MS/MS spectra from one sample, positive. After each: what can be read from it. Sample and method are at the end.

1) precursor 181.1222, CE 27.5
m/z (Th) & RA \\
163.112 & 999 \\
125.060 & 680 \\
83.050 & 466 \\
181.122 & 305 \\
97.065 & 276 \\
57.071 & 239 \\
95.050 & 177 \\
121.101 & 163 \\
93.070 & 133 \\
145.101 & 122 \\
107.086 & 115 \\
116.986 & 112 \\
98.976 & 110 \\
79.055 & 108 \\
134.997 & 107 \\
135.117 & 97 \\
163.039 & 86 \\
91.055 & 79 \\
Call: Ion C11H17O2+, likely [M+H]+ of C11H16O2; structure open.
Peak formulas, by exact mass: 181.122 = C11H17O2+ precursor; 163.112 = C11H15O+ (loss of H2O); 145.101 = C11H13+ (loss of 2 H2O); 135.117 = C10H15+ (loss of CH2O2); 125.060 = C7H9O2+ (loss of C4H8); 121.101 = C9H13+ (loss of C2H4O2); 107.086 = C8H11+ (loss of C3H6O2); 97.065 = C6H9O+ (loss of C5H8O); 95.050 = C6H7O+ (loss of C5H10O); 93.070 = C7H9+ (loss of C4H8O2); 91.055 = C7H7+ (loss of C4H10O2); 83.050 = C5H7O+ (loss of C6H10O); 79.055 = C6H7+; 57.071 = C4H9+

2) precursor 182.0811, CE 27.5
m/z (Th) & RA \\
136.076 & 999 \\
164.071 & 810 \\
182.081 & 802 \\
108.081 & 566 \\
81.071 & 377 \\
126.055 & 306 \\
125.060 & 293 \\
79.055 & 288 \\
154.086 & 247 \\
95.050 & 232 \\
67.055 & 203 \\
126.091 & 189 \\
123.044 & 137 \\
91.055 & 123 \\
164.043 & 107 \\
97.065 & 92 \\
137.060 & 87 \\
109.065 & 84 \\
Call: Ion C9H12NO3+, likely [M+H]+ of C9H11NO3; structure open.
Peak formulas, by exact mass: 182.081 = C9H12NO3+ precursor; 164.071 = C9H10NO2+ (loss of H2O); 154.086 = C8H12NO2+ (loss of CO); 137.060 = C8H9O2+ (loss of CH3NO); 136.076 = C8H10NO+ (loss of CH2O2); 126.091 = C7H12NO+ (loss of C2O2); 126.055 = C6H8NO2+ (loss of C3H4O); 125.060 = C7H9O2+ (loss of C2H3NO); 123.044 = C7H7O2+ (loss of C2H5NO); 109.065 = C7H9O+ (loss of C2H3NO2); 108.081 = C7H10N+ (loss of C2H2O3); 97.065 = C6H9O+ (loss of C3H3NO2); 95.050 = C6H7O+ (loss of C3H5NO2); 91.055 = C7H7+ (loss of C2H5NO3); 81.071 = C6H9+; 79.055 = C6H7+; 67.055 = C5H7+

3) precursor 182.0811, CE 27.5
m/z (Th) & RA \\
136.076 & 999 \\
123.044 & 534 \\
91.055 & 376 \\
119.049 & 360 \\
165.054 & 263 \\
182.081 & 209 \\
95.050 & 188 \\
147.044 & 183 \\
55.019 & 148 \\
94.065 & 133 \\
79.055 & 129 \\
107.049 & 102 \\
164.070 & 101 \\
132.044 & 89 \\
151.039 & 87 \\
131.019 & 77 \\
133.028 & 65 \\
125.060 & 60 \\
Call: Level 3: C9H11NO3 | [M+H]+ | Tyrosine or isomer | NC(Cc1ccc(O)cc1)C(=O)O. Belongs to Carboxylic acids and derivatives. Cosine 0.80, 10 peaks.
Peak formulas, by exact mass: 182.081 = C9H12NO3+ precursor; 165.054 = C9H9O3+ (loss of NH3); 147.044 = C9H7O2+ (loss of H2O + NH3); 136.076 = C8H10NO+ (loss of CH2O2); 123.044 = C7H7O2+ (loss of C2H5NO); 119.049 = C8H7O+ (loss of CH5NO2); 107.049 = C7H7O+ (loss of C2H5NO2); 95.050 = C6H7O+ (loss of C3H5NO2); 91.055 = C7H7+ (loss of C2H5NO3)

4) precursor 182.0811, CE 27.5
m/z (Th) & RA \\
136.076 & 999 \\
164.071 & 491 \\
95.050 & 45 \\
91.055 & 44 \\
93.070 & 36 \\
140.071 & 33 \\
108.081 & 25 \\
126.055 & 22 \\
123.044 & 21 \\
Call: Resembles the [M+H-H2O]+ spectrum of 3,4-dihydroxyphenylglycol (OCC(O)c1ccc(O)c(O)c1, m/z 153.0546); the precursor differs by +CH3N. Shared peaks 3, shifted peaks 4. Ion formula C9H12NO3+. The formula is firmer than the structure. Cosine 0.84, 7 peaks.
Peak formulas, by exact mass: 164.071 = C9H10NO2+ (loss of H2O); 140.071 = C7H10NO2+ (loss of C2H2O); 136.076 = C8H10NO+ (loss of CH2O2); 123.044 = C7H7O2+ (loss of C2H5NO); 108.081 = C7H10N+ (loss of C2H2O3); 95.050 = C6H7O+ (loss of C3H5NO2); 93.070 = C7H9+ (loss of C2H3NO3)

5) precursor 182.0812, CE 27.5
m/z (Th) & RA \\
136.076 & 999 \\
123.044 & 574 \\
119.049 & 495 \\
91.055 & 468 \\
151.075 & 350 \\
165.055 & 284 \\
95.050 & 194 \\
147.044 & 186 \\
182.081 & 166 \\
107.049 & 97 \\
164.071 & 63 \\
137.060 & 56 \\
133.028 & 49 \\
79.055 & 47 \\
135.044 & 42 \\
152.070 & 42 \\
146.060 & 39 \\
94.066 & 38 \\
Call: Neutral formula C9H11NO3 ([M+H]+); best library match Tyrosine, SMILES Oc1ccc(CC(N)C(=O)O)cc1. A positional isomer or stereoisomer could give the same spectrum. Belongs to Organic acids and derivatives / Carboxylic acids and derivatives. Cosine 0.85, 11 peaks.
Peak formulas, by exact mass: 182.081 = C9H12NO3+ precursor; 165.055 = C9H9O3+ (loss of NH3); 147.044 = C9H7O2+ (loss of H2O + NH3); 137.060 = C8H9O2+ (loss of CH3NO); 136.076 = C8H10NO+ (loss of CH2O2); 123.044 = C7H7O2+ (loss of C2H5NO); 119.049 = C8H7O+ (loss of CH5NO2); 107.049 = C7H7O+ (loss of C2H5NO2); 95.050 = C6H7O+ (loss of C3H5NO2); 91.055 = C7H7+ (loss of C2H5NO3)

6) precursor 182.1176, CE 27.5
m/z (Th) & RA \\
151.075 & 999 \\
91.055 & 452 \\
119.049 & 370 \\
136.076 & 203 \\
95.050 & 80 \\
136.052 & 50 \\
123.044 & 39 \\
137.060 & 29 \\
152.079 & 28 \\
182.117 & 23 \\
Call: Ion C10H16NO2+, likely [M+H]+ of C10H15NO2; structure open. Class: Phenols.
Chance of each structure for C10H15NO2 [M+H]+: 2-methoxy-4-[2-(methylamino)ethyl]phenol, CNCCc1ccc(O)c(OC)c1 (0.39); something else (0.61)
Peak formulas, by exact mass: 182.117 = C10H16NO2+ precursor; 151.075 = C9H11O2+ (loss of CH5N); 136.076 = C8H10NO+ (loss of C2H6O); 119.049 = C8H7O+ (loss of C2H9NO); 95.050 = C6H7O+ (loss of C4H9NO); 91.055 = C7H7+ (loss of C3H9NO2)

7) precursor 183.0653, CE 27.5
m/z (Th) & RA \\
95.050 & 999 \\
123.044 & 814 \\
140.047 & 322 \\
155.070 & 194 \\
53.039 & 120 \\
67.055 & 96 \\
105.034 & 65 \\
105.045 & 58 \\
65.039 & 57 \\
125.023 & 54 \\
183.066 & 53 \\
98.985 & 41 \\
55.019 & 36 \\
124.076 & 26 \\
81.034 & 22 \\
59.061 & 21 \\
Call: C9H10O4, seen as [M+H]+. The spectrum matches Syringaldehyde, COc1cc(C=O)cc(OC)c1O (MSI level 2). Compound class: Benzenoids > Phenols. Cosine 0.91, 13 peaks.
Peak formulas, by exact mass: 183.066 = C9H11O4+ precursor; 155.070 = C8H11O3+ (loss of CO); 140.047 = C7H8O3+•; 125.023 = C6H5O3+ (loss of C3H6O); 123.044 = C7H7O2+ (loss of C2H4O2); 95.050 = C6H7O+ (loss of C3H4O3); 81.034 = C5H5O+; 67.055 = C5H7+; 65.039 = C5H5+; 55.019 = C3H3O+; 53.039 = C4H5+

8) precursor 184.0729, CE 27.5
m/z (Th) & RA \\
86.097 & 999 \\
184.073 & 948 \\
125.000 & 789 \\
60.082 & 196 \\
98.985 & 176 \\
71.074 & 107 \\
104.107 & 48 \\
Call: Putatively Phosphocholine (C5H15NO4P, [M]+): C[N+](C)(C)CCOP(=O)(O)O. Compound class: Organic nitrogen compounds > Organonitrogen compounds. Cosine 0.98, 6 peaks.
Peak formulas, by exact mass: 184.073 = C5H15NO4P+ precursor; 125.000 = C2H6O4P+ (loss of C3H9N); 104.107 = C5H14NO+ choline; 98.985 = H4O4P+ (loss of C5H11N); 86.097 = C5H12N+ (loss of H3PO4); 60.082 = C3H10N+ protonated trimethylamine

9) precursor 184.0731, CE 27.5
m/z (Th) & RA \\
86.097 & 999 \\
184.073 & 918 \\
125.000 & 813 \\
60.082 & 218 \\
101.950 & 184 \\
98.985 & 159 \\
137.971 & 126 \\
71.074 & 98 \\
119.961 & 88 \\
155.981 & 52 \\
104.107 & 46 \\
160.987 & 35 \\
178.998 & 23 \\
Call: C5H15NO4P, seen as [M]+. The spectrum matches Phosphocholine, C[N+](C)(C)CCOP(=O)(O)O (MSI level 2). Belongs to Organic nitrogen compounds / Organonitrogen compounds. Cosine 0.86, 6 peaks.
Peak formulas, by exact mass: 184.073 = C5H15NO4P+ precursor; 125.000 = C2H6O4P+ (loss of C3H9N); 104.107 = C5H14NO+ choline; 98.985 = H4O4P+ (loss of C5H11N); 86.097 = C5H12N+ (loss of H3PO4); 60.082 = C3H10N+ protonated trimethylamine

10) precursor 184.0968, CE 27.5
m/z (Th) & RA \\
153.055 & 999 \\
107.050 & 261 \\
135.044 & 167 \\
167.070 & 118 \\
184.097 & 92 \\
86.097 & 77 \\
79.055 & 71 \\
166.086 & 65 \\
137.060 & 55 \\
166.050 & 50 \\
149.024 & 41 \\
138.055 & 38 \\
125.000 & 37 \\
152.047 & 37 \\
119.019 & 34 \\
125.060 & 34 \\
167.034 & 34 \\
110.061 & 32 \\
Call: The ion is C9H14NO3+. Class: Phenols.
Peak formulas, by exact mass: 184.097 = C9H14NO3+ precursor; 167.070 = C9H11O3+ (loss of NH3); 166.086 = C9H12NO2+ (loss of H2O); 153.055 = C8H9O3+ (loss of CH5N); 137.060 = C8H9O2+ (loss of CH5NO); 135.044 = C8H7O2+ (loss of CH7NO); 107.050 = C7H7O+ (loss of C2H7NO2); 86.097 = C5H12N+ (loss of C4H2O3); 79.055 = C6H7+

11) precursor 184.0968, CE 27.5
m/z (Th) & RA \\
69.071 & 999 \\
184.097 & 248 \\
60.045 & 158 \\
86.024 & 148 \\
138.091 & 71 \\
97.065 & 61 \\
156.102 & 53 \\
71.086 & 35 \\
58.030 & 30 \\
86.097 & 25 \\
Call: The ion is C9H14NO3+.
Peak formulas, by exact mass: 184.097 = C9H14NO3+ precursor; 156.102 = C8H14NO2+ (loss of CO); 138.091 = C8H12NO+ (loss of CH2O2); 97.065 = C6H9O+ (loss of C3H5NO2); 86.024 = C3H4NO2+ (loss of C6H10O); 69.071 = C5H9+; 60.045 = C2H6NO+

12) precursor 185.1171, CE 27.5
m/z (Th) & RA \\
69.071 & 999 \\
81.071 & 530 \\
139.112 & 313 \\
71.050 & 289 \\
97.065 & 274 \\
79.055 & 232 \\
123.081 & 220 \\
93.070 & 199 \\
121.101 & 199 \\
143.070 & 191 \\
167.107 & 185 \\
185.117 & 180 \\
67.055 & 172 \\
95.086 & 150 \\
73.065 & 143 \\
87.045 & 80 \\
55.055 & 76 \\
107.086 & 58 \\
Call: The ion is C10H17O3+.
Peak formulas, by exact mass: 185.117 = C10H17O3+ precursor; 167.107 = C10H15O2+ (loss of H2O); 143.070 = C7H11O3+ (loss of C3H6); 139.112 = C9H15O+ (loss of CH2O2); 123.081 = C8H11O+ (loss of C2H6O2); 121.101 = C9H13+ (loss of CH2O2 + H2O); 107.086 = C8H11+ (loss of C2H6O3); 97.065 = C6H9O+ (loss of C4H8O2); 95.086 = C7H11+ (loss of C3H6O3); 93.070 = C7H9+ (loss of C3H8O3); 87.045 = C4H7O2+ (loss of C6H10O); 81.071 = C6H9+; 79.055 = C6H7+; 73.065 = C4H9O+; 71.050 = C4H7O+; 69.071 = C5H9+; 67.055 = C5H7+; 55.055 = C4H7+

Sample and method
Organism listed for the study: Portulaca oleracea
Acquired on: Q Exactive
Dataset: Reference metabolome of Portulaca oleracea, several tissues, redundant spectra removed
